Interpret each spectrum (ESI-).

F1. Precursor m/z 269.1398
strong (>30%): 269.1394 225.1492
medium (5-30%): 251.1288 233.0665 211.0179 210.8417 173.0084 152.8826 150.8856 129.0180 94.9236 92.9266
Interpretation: Likely formula C14H22O5 ([M-H]-, ion C14H21O5-). (p = 0.91). Elutes at 0.9 min. Energy setting: 21.5.
Annotated peaks: 269.1394 = precursor | 251.1288 = C14H19O4- | 225.1492 = C13H21O3-

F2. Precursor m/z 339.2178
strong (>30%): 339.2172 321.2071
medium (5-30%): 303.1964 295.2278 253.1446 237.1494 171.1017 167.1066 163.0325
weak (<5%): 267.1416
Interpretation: Likely formula C19H32O5 ([M-H]-, ion C19H31O5-). (p = 0.98). Elutes at 1.1 min. Energy setting: 21.5.
Annotated peaks: 339.2172 = precursor | 321.2071 = C19H29O4- | 303.1964 = C19H27O3- | 295.2278 = C18H31O3- | 253.1446 = C14H21O4- | 237.1494 = C14H21O3- | 171.1017 = C9H15O3-

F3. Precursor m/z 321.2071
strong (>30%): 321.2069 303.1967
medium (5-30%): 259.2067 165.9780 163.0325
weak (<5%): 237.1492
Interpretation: Likely formula C19H30O4 ([M-H]-, ion C19H29O4-). (p = 0.97). Elutes at 1.1 min. Energy setting: 21.5.
Annotated peaks: 321.2069 = precursor | 303.1967 = C19H27O3- | 259.2067 = C18H27O- | 237.1492 = C14H21O3-

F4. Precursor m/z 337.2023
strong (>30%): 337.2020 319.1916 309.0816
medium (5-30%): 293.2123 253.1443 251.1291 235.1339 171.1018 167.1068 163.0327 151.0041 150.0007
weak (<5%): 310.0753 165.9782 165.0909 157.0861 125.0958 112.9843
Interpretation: Likely formula C19H30O5 ([M-H]-, ion C19H29O5-). (p = 0.98). Elutes at 1.2 min. Energy setting: 21.5.
Annotated peaks: 337.2020 = precursor | 319.1916 = C19H27O4- | 293.2123 = C18H29O3- | 253.1443 = C14H21O4- | 251.1291 = C14H19O4- | 235.1339 = C14H19O3- | 171.1018 = C9H15O3- | 167.1068 = C10H15O2- | 157.0861 = C8H13O3-

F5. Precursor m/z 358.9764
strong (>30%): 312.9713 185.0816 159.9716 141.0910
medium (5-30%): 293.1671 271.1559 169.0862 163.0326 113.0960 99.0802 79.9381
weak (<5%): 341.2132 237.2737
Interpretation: Ion formula C14H10Cl3N2O3-; adduct and structure open. Likely class: Benzene and substituted derivatives. (p = 0.98). Elutes at 1.9 min. Energy setting: 21.5.
Annotated peaks: 312.9713 = C13H8Cl3N2O- | 163.0326 = C10H8Cl- | 159.9716 = C6H4Cl2N-

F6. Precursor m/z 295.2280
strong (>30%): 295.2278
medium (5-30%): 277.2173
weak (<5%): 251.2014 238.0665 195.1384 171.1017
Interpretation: Ion formula C18H31O3-; adduct and structure open. Likely class: Fatty Acyls. (p = 1.00). Elutes at 2.1 min. Energy setting: 21.5.
Annotated peaks: 295.2278 = precursor | 277.2173 = C18H29O2- | 251.2014 = C16H27O2- | 195.1384 = C12H19O2- | 171.1017 = C9H15O3-

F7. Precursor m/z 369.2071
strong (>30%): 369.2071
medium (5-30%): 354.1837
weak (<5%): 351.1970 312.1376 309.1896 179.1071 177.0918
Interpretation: Ion formula probably C23H29O4-. (p = 0.77). Elutes at 2.6 min. Energy setting: 21.5.
Annotated peaks: 369.2071 = precursor | 354.1837 = C22H26O4-• | 351.1970 = C23H27O3- | 312.1376 = C19H20O4-• | 179.1071 = C11H15O2- | 177.0918 = C11H13O2-

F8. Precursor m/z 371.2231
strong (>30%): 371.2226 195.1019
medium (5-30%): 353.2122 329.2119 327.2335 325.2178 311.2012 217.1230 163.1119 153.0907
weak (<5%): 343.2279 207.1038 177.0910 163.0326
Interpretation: Ion formula C23H31O4-; adduct and structure open. (p = 1.00). Elutes at 2.8 min. Energy setting: 21.5.
Annotated peaks: 371.2226 = precursor | 353.2122 = C23H29O3- | 343.2279 = C22H31O3- | 329.2119 = C21H29O3- | 327.2335 = C22H31O2- | 325.2178 = C22H29O2- | 311.2012 = C21H27O2- | 217.1230 = C14H17O2- | 195.1019 = C11H15O3- | 177.0910 = C11H13O2- | 163.1119 = C11H15O-

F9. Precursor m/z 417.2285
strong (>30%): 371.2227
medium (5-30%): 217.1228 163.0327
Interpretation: Ion formula C24H33O6-; adduct and structure open. (p = 0.96). Elutes at 2.9 min. Energy setting: 21.5.
Annotated peaks: 371.2227 = C23H31O4- | 217.1228 = C14H17O2-

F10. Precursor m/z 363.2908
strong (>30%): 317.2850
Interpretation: Ion formula C23H39O3-; adduct and structure open. (p = 0.98). Elutes at 8.1 min. Energy setting: 21.5.
Annotated peaks: 317.2850 = C22H37O-

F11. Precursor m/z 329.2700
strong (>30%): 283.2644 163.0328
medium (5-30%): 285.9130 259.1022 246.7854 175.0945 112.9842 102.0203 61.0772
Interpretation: Ion formula C19H37O4-; adduct and structure open. Likely class: Fatty Acyls. (p = 1.00). Elutes at 8.9 min. Energy setting: 21.5.
Annotated peaks: 283.2644 = C18H35O2-

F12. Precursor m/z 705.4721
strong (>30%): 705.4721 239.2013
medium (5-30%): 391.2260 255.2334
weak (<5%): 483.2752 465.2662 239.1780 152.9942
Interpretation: Likely formula C37H71O10P ([M-H]-, ion C37H70O10P-). Likely class: Glycerophospholipids. (p = 0.99). Elutes at 12.3 min. Energy setting: 21.5.
Annotated peaks: 705.4721 = precursor | 391.2260 = C19H36O6P- | 255.2334 = C16H31O2- | 239.2013 = C15H27O2- | 239.1780 = C11H28O3P-

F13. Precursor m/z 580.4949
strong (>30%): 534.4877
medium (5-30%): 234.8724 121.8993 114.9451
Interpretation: Ion formula C35H66NO5-; adduct and structure open. (p = 0.94). Elutes at 14.3 min. Energy setting: 21.5.
Annotated peaks: 534.4877 = C34H64NO3-

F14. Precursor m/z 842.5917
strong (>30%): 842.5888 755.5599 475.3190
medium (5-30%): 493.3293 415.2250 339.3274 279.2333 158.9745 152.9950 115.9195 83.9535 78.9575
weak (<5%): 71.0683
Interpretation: Ion formula C46H85NO10P-; adduct and structure open. Likely class: Glycerophospholipids. (p = 1.00). Elutes at 19.6 min. Energy setting: 21.5.
Annotated peaks: 842.5888 = precursor | 755.5599 = C43H80O8P- | 493.3293 = C25H50O7P- | 475.3190 = C25H48O6P- | 415.2250 = C21H36O6P- | 339.3274 = C22H43O2- | 279.2333 = C18H31O2- | 152.9950 = C3H6O5P-

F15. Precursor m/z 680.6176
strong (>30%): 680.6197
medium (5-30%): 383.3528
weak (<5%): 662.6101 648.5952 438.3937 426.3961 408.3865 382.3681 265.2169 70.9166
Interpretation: Ion formula C42H82NO5-; adduct and structure open. Likely class: Sphingolipids. (p = 0.98). Elutes at 21.9 min. Energy setting: 21.5.
Annotated peaks: 680.6197 = precursor | 662.6101 = C42H80NO4- | 648.5952 = C41H78NO4- | 426.3961 = C26H52NO3- | 383.3528 = C24H47O3- | 382.3681 = C24H48NO2- | 265.2169 = C17H29O2-

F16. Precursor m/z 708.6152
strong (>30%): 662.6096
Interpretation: Ion formula C43H82NO6-; adduct and structure open. (p = 0.92). Elutes at 23.1 min. Energy setting: 21.5.
Annotated peaks: 662.6096 = C42H80NO4-

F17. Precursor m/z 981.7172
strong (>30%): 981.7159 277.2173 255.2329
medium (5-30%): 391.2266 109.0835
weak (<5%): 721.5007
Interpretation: Likely formula C56H103O11P ([M-H]-, ion C56H102O11P-). Likely class: Glycerophospholipids. (p = 0.95). Elutes at 23.2 min. Energy setting: 21.5.
Annotated peaks: 981.7159 = precursor | 721.5007 = C38H74O10P- | 391.2266 = C26H31O3- | 277.2173 = C18H29O2- | 255.2329 = C16H31O2-
Ranked candidates for C56H103O11P [M-H]-: 0.13 CCC=CCC=CCC=CCCCCCCCC(=O)OCC(COP(=O)(O)OCC(CO)OC(=O)CCCCCCCCCCCCCCC)OC(=O)CCCCCCCCCCCCCCC | 0.12 CCC=CCC=CCC=CCCCCCCCC(=O)OC(COC(=O)CCCCCCCCCCCCCCC)COP(=O)(O)OCC(CO)OC(=O)CCCCCCCCCCCCCCC | 0.75 other

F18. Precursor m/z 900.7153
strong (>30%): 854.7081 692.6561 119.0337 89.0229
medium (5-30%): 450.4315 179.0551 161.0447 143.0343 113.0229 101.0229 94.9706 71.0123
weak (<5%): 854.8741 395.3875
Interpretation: Ion formula C51H98NO11-; adduct and structure open. (p = 0.96). Elutes at 23.3 min. Energy setting: 21.5.
Annotated peaks: 854.7081 = C50H96NO9- | 692.6561 = C44H86NO4- | 450.4315 = C29H56NO2- | 179.0551 = C6H11O6- | 161.0447 = C6H9O5- | 143.0343 = C6H7O4-

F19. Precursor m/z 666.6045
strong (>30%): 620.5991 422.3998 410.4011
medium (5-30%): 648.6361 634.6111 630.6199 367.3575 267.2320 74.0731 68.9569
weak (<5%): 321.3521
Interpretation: Ion formula C41H80NO5-; adduct and structure open. Likely class: Sphingolipids. (p = 0.97). Elutes at 23.7 min. Energy setting: 21.5.
Annotated peaks: 620.5991 = C40H78NO3- | 422.3998 = C27H52NO2- | 410.4011 = C26H52NO2- | 367.3575 = C24H47O2- | 321.3521 = C23H45- | 267.2320 = C17H31O2-

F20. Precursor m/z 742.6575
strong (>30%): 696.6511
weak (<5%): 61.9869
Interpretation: Ion formula C44H88NO7-; adduct and structure open. Likely class: Sphingolipids. (p = 0.99). Elutes at 24.0 min. Energy setting: 21.5.
Annotated peaks: 696.6511 = C43H86NO5-

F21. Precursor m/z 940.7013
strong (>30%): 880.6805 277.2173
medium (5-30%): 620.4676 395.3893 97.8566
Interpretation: Head-group and chain ions give phosphatidylcholine: PC 18:3_26:0, C52H98NO8P, [M+HCOO]-. Chain lengths come from the fragments; sn-positions and double-bond positions are open. Elutes at 24.0 min. Energy setting: 21.5.
Annotated peaks: 880.6805 = C51H95NO8P- | 620.4676 = C33H67NO7P- | 395.3893 = C26H51O2- | 277.2173 = C18H29O2-

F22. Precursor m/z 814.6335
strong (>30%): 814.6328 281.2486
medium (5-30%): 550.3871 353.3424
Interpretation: phosphatidylethanolamine; PE 18:1_23:0; C46H90NO8P; [M-H]-. Chain lengths come from the fragments; sn-positions and double-bond positions are open. Elutes at 24.0 min. Energy setting: 21.5.
Annotated peaks: 814.6328 = precursor | 550.3871 = C28H57NO7P- | 353.3424 = C23H45O2- | 281.2486 = C18H33O2-

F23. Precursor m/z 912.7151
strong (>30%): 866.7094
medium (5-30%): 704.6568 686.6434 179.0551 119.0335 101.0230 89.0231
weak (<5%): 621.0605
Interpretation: Ion formula C52H98NO11-; adduct and structure open. Likely class: Sphingolipids. (p = 0.98). Elutes at 24.2 min. Energy setting: 21.5.
Annotated peaks: 866.7094 = C51H96NO9- | 704.6568 = C45H86NO4- | 179.0551 = C6H11O6-

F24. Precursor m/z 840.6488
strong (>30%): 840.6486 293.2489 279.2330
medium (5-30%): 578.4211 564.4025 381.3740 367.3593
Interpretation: Likely formula C48H92NO8P ([M-H]-, ion C48H91NO8P-). Likely class: Glycerophospholipids. (p = 0.98). Elutes at 24.2 min. Energy setting: 21.5.
Annotated peaks: 840.6486 = precursor | 564.4025 = C29H59NO7P- | 381.3740 = C25H49O2- | 293.2489 = C19H33O2- | 279.2330 = C18H31O2-

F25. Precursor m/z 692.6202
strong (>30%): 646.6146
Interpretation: Ion formula C43H82NO5-; adduct and structure open. Likely class: Sphingolipids. (p = 0.93). Elutes at 24.6 min. Energy setting: 21.5.
Annotated peaks: 646.6146 = C42H80NO3-

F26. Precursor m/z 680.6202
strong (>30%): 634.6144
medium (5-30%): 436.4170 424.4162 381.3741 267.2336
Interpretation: Ion formula C42H82NO5-; adduct and structure open. (p = 0.99). Elutes at 24.7 min. Energy setting: 21.5.
Annotated peaks: 634.6144 = C41H80NO3- | 436.4170 = C28H54NO2- | 424.4162 = C27H54NO2- | 381.3741 = C25H49O2- | 267.2336 = C17H31O2-

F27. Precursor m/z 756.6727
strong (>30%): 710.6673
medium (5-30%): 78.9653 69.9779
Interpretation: Ion formula C45H90NO7-; adduct and structure open. Likely class: Sphingolipids. (p = 0.99). Elutes at 24.8 min. Energy setting: 21.5.
Annotated peaks: 710.6673 = C44H88NO5-

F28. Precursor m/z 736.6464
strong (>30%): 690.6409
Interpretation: Ion formula C45H86NO6-; adduct and structure open. (p = 0.90). Elutes at 24.9 min. Energy setting: 21.5.
Annotated peaks: 690.6409 = C44H84NO4-

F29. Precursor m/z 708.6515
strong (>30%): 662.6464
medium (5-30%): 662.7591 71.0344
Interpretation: Ion formula C44H86NO5-; adduct and structure open. Likely class: Sphingolipids. (p = 0.99). Elutes at 25.9 min. Energy setting: 21.5.
Annotated peaks: 662.6464 = C43H84NO3-

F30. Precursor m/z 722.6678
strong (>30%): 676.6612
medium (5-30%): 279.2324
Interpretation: Ion formula C45H88NO5-; adduct and structure open. Likely class: Sphingolipids. (p = 1.00). Elutes at 26.4 min. Energy setting: 21.5.
Annotated peaks: 676.6612 = C44H86NO3- | 279.2324 = C18H31O2-

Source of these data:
Source: Solanum lycopersicum
Instrument: Thermo Q Exactive Plus Orbitrap
Study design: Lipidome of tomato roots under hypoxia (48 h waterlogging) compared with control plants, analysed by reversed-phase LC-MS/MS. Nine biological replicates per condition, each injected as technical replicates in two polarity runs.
Strain: Moneymaker
Method: C30 reversed phase, negative mode
Treatment: control (no waterlogging)
Extract: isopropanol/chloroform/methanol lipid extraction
Material: roots
Project: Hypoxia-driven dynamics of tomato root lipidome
